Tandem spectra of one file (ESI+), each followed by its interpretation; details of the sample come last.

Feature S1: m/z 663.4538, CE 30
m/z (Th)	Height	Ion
663.4579	59	precursor
607.3913	185	C38H56O4P+ (C4H8 lost)
552.3317	38
551.3275	550	C34H48O4P+
496.2712	64
495.3589	38
495.2660	999	C30H40O4P+
439.2028	238	C26H32O4P+
383.1423	45
179.9081	21
Call: Level 2: Tris(2,4-di-tert-butylphenyl)phosphate | C42H63O4P | [M+H]+ | CC(C)(C)c1ccc(OP(=O)(Oc2ccc(C(C)(C)C)cc2C(C)(C)C)Oc2ccc(C(C)(C)C)cc2C(C)(C)C)c(C(C)(C)C)c1. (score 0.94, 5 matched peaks). Retention 16.7 min.

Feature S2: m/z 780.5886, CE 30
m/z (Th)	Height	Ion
780.5873	645	precursor
737.5387	791
617.5908	421
361.2727	362	C23H37O3+
184.0748	239	C12H10NO+
176.9921	999	C3H7NaO5P+
164.0084	633	C2H8NNaO4P+
120.9658	301
118.1225	876	C6H16NO+
97.1013	275	C7H13+
Call: Composition C43H84NNaO7P+; not identified further. Class: Glycerophospholipids. Another ion of the same compound would help confirm this. (p = 0.96). Retention 16.7 min.

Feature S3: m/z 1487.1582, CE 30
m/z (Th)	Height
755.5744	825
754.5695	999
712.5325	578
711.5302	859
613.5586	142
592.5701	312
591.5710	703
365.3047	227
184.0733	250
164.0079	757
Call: No confident match or formula. Retention 16.8 min.

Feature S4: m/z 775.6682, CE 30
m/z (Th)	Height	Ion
605.5496	142
185.0760	38
184.0732	999	C5H15NO4P+
124.9998	13
104.1070	12
95.0851	12
86.0962	31
Call: sphingomyelin; SM 39:0;O2; C44H91N2O6P; [M+H]+. Only the total of carbons and double bonds is known. Retention 16.7 min.

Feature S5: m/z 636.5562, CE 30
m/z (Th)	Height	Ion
601.5167	220	C39H69O4+ (H2O + NH3 lost)
341.3051	999	C21H41O3+
335.2561	277
287.9579	181
243.2112	304	C18H27+
95.0857	198	C7H11+
86.9392	181
69.0203	164
Call: DG 18:0_18:3, C39H70O5, [M+NH4]+; diacylglycerol by its class-specific fragments. Double-bond positions are not determined. Retention 16.7 min.

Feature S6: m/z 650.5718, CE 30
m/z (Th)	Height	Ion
615.5329	999	C40H71O4+ (H2O + NH3 lost)
363.2894	294	C23H39O3+
353.3060	687	C25H39N+•
351.2878	325	C22H39O3+
339.2898	473
337.2745	605
327.2903	566
121.1011	441	C9H13+
109.1011	291	C8H13+
95.0853	342	C7H11+
Call: Composition C40H76NO5+; not identified further. (p = 1.00). Retention 16.7 min.

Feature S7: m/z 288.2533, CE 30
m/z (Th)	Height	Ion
207.9559	205
106.0861	999	C4H12NO2+
90.9577	180
88.0757	529	C4H10NO+
Call: Ion C16H34NO3+, likely [M+H]+ of C16H33NO3; structure open. (p = 0.93). Retention 16.8 min.
Chance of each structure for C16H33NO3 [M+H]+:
  Lauryl diethanolamide, CCCCCCCCCCCC(=O)N(CCO)CCO (32%)
  other (68%)

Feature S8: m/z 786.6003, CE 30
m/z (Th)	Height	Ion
646.5874	10
645.5811	92	C42H77O4+
184.0733	999	C5H15NO4P+
124.9997	17
86.0963	27
Call: Composition C44H85NO8P+; not identified further. Class: Glycerophospholipids. (p = 1.00). Retention 16.7 min.

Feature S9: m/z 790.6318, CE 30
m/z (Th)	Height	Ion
187.0804	11
186.0778	141
185.0766	253
184.0732	999	C5H15NO4P+
124.9992	26
86.0962	39
Call: Composition C44H89NO8P+; not identified further. Class: Glycerophospholipids. (p = 1.00). Retention 16.7 min.

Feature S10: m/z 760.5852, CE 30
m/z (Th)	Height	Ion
622.5788	48
621.5726	999
620.5697	287
619.5661	82	C40H75O4+
184.0732	351	C5H15NO4P+
109.1008	73	C8H13+
97.1014	52	C7H13+
95.0853	85	C7H11+
85.1010	46	C6H13+
81.0700	69	C6H9+
Call: Composition C42H83NO8P+; not identified further. (p = 0.92). Retention 16.8 min.

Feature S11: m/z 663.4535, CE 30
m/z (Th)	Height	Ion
607.3916	176	C38H56O4P+ (C4H8 lost)
552.3381	33
551.3296	582
496.2657	45
495.2659	999	C30H40O4P+
439.2025	247	C26H32O4P+
416.7726	31
361.2758	39
341.3016	47
135.0200	31
Call: [M+H]+ of Tris(2,4-di-tert-butylphenyl)phosphate (C42H63O4P); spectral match. CC(C)(C)c1ccc(OP(=O)(Oc2ccc(C(C)(C)C)cc2C(C)(C)C)Oc2ccc(C(C)(C)C)cc2C(C)(C)C)c(C(C)(C)C)c1. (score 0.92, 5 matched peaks). Retention 16.8 min.

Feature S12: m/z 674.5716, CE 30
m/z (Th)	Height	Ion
355.3205	999	C22H43O3+
353.3047	642	C22H41O3+
267.2117	165
201.1640	252	C15H21+
185.1321	168	C14H17+
133.1014	173	C10H13+
131.0853	180	C10H11+
121.1013	162	C9H13+
119.0853	150	C9H11+
95.0854	194	C7H11+
Call: Tentative composition C42H76NO5+. Retention 16.7 min.

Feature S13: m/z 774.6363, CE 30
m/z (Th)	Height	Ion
185.0759	20
184.0731	999	C5H15NO4P+
124.9999	14
86.0963	29
Call: Lipid PC O-36:1 (C44H88NO7P, [M+H]+); chains and positions are not fixed. (p = 0.99). Retention 16.7 min.

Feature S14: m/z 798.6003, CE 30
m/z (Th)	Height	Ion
739.5840	43
658.5881	132	C39H81NO4P+
657.7153	66
657.5816	999	C43H77O4+
531.3256	45
428.4486	45
184.0733	180	C5H15NO4P+
121.1004	54	C9H13+
107.0856	50	C8H11+
95.0849	67	C7H11+
Call: Composition C45H85NO8P+; not identified further. (p = 1.00). Retention 16.7 min.

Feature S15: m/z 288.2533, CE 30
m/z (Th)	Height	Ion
288.2516	220	precursor
227.2010	277	C14H27O2+ (C2H7NO lost)
106.0862	999	C4H12NO2+
88.0753	467	C4H10NO+
Call: [M+H]+ of C16H33NO3: Lauryl diethanolamide, CCCCCCCCCCCC(=O)N(CCO)CCO, or an isomer much like it. Class: Fatty Acyls. (p = 0.99). Retention 16.7 min.
Chance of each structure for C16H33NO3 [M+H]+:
  Lauryl diethanolamide, CCCCCCCCCCCC(=O)N(CCO)CCO (16%)
  other (84%)

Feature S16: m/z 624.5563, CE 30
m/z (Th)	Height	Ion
589.5185	999	C38H69O4+ (H2O + NH3 lost)
339.2891	612	C21H39O3+
337.2735	155	C21H37O3+
327.2895	163	C20H39O3+
325.2736	519	C20H37O3+
286.2736	151	C17H36NO2+
268.2633	300	C17H34NO+
250.2526	147	C17H32N+
95.0852	180	C7H11+
83.0854	140	C6H11+
Call: Composition C38H74NO5+; not identified further. Class: Glycerolipids. (p = 1.00). Retention 16.7 min.

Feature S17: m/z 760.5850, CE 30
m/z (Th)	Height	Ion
620.5675	112
619.5657	999	C40H75O4+
135.1168	32
123.1164	37
111.1163	33
109.1010	59	C8H13+
97.1010	55	C7H13+
95.0853	87	C7H11+
83.0854	41	C6H11+
81.0697	52	C6H9+
Call: phosphatidylethanolamine; PE 37:1; C42H82NO8P; [M+H]+. Sum composition; the individual chains are not resolved. Retention 16.9 min.

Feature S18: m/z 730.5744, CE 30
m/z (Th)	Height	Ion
392.2922	186	C20H43NO4P+
339.2891	999	C21H39O3+
307.2991	43	C21H39O+
294.3154	77	C20H40N+
135.1165	42	C10H15+
121.1010	44	C9H13+
109.1009	43	C8H13+
97.1010	48	C7H13+
95.0853	60	C7H11+
83.0854	43	C6H11+
Call: Composition C41H81NO7P+; not identified further. (p = 0.99). Retention 16.7 min.

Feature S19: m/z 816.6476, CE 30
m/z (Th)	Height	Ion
816.6425	12	precursor
184.0732	999	C5H15NO4P+
124.9999	16
104.1068	10
86.0964	30
Call: Ion C46H91NO8P+, likely [M+H]+ of C46H90NO8P; structure open. (p = 0.99). Retention 16.7 min.

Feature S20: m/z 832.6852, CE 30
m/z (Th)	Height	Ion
670.6329	169	C41H84NO5+
653.6262	83
652.6229	999	C41H82NO4+
634.6163	225
286.2744	217	C17H36NO2+
268.2638	462	C17H34NO+
251.2371	100	C17H31O+
250.2539	191
184.0741	137
102.1277	88	C6H16N+
Call: Ion C47H94NO10+, likely [M+H]+ of C47H93NO10; structure open. Class: Sphingolipids. (p = 0.97). Retention 16.7 min.

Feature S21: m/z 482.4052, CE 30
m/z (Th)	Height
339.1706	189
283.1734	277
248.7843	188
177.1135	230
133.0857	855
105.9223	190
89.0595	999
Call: Ion C25H56NO7+, likely [M+NH4]+ of C25H52O7; structure open. Class: Organooxygen compounds. (p = 0.91). Retention 16.8 min.
Chance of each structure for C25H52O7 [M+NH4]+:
  CCCCCCCCCCCCCOCCOCCOCCOCCOCCOCCO (28%)
  CCCCCCCCCCCC(C)OCCOCCOCCOCCOCCOCCO (in silico) (6%)
  other (66%)

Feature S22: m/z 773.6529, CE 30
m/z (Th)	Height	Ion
742.9803	20
604.6006	108	C40H78NO2+
587.5980	28
586.5907	118	C40H76NO+
329.8872	25
250.0232	22
184.0731	999	C5H15NO4P+
170.0579	45	C4H13NO4P+
Call: sphingomyelin; SM 39:1;O2; C44H89N2O6P; [M+H]+. Only the total of carbons and double bonds is known. Retention 16.8 min.

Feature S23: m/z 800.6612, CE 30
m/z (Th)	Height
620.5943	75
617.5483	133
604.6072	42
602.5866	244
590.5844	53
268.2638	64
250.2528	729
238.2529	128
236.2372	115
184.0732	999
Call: Not annotated. Retention 16.9 min.

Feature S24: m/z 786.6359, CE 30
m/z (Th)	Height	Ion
646.5862	15
645.5826	82
184.0732	999	C5H15NO4P+
124.9998	15
95.0853	12
86.0962	30
Call: Ion C45H89NO7P+, likely [M+H]+ of C45H88NO7P; structure open. (p = 0.91). Retention 16.8 min.

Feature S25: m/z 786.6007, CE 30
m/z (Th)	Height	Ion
646.5824	13
645.5817	142	C42H77O4+
184.0732	999	C5H15NO4P+
124.9997	16
109.1012	16
95.0854	14
86.0963	28
Call: Composition C44H85NO8P+; not identified further. (p = 1.00). Retention 16.8 min.

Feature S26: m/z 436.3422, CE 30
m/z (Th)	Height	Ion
204.1792	62
185.2291	65
167.0342	287	C8H7O4+
149.0230	999	C8H5O3+
57.0698	100	C4H9+
Call: Ion C26H46NO4+, likely [M+NH4]+ of C26H42O4; structure open. (p = 0.97). Retention 16.7 min.
Chance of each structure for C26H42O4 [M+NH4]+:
  Dinonyl phthalate, CCCCCCCCCOC(=O)c1ccccc1C(=O)OCCCCCCCCC (10%)
  bis(2-ethylheptyl) benzene-1,2-dicarboxylate, CCCCCC(CC)COC(=O)c1ccccc1C(=O)OCC(CC)CCCCC (5%)
  Di(2,6-dimethyl-4-heptyl) phthalate, CC(C)CC(CC(C)C)OC(=O)c1ccccc1C(=O)OC(CC(C)C)CC(C)C (5%)
  dinonan-2-yl benzene-1,3-dicarboxylate, CCCCCCCC(C)OC(=O)c1cccc(C(=O)OC(C)CCCCCCC)c1 (4%)
  other (76%)

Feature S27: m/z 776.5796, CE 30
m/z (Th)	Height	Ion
635.6215	62
617.6135	70
605.5507	403	C39H73O4+
426.4623	32
265.2514	37
185.0774	87
184.0732	999	C5H15NO4P+
109.1011	38
97.1010	49	C7H13+
89.0596	35
Call: Lipid PS O-36:1 (C42H82NO9P, [M+H]+); chains and positions are not fixed. (p = 0.93). Retention 16.8 min.

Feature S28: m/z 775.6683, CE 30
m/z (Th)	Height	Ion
662.7939	19
658.2819	19
634.6185	38
616.6058	31
605.5522	145
250.2540	19
185.0771	48
184.0731	999	C5H15NO4P+
86.0966	21
Call: SM 39:0;O2, C44H91N2O6P, [M+H]+; sphingomyelin by its class-specific fragments. Sum composition; the individual chains are not resolved. Retention 16.8 min.

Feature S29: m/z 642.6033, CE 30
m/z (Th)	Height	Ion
625.5962	59
624.5923	999	C39H78NO4+ (H2O lost)
606.5812	277	C39H76NO3+ (2 H2O lost)
588.5703	60	C39H74NO2+ (3 H2O lost)
356.3526	74	C22H46NO2+
286.2739	330	C17H36NO2+
268.2633	805	C17H34NO+
251.2362	134	C17H31O+
250.2528	344	C17H32N+
238.2528	84	C16H32N+
Call: Lipid Cer 39:0;O4 (C39H79NO5, [M+H]+); chains and positions are not fixed. (p = 0.99). Retention 16.8 min.

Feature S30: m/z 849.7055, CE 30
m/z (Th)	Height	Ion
185.0760	10
184.0731	999	C5H15NO4P+
124.9998	16
118.1223	14
104.1067	14
Call: Composition C47H98N2O8P+; not identified further. (p = 0.98). Retention 16.8 min.

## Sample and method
Species: Caenorhabditis elegans
MS platform: Thermo Orbitrap ID-X Tribrid
This injection: material: whole worms (day 1 adults); method: positive mode lipidomics, C18; time: day 1 adult; genotype: wild type; medium: NGM plates with OP50, 51 mM NaCl; chromatography: Reversed phase; Thermo Accucore Vanquish C18+ UHPLC (100 x 2.1mm, 1.5um)
Study: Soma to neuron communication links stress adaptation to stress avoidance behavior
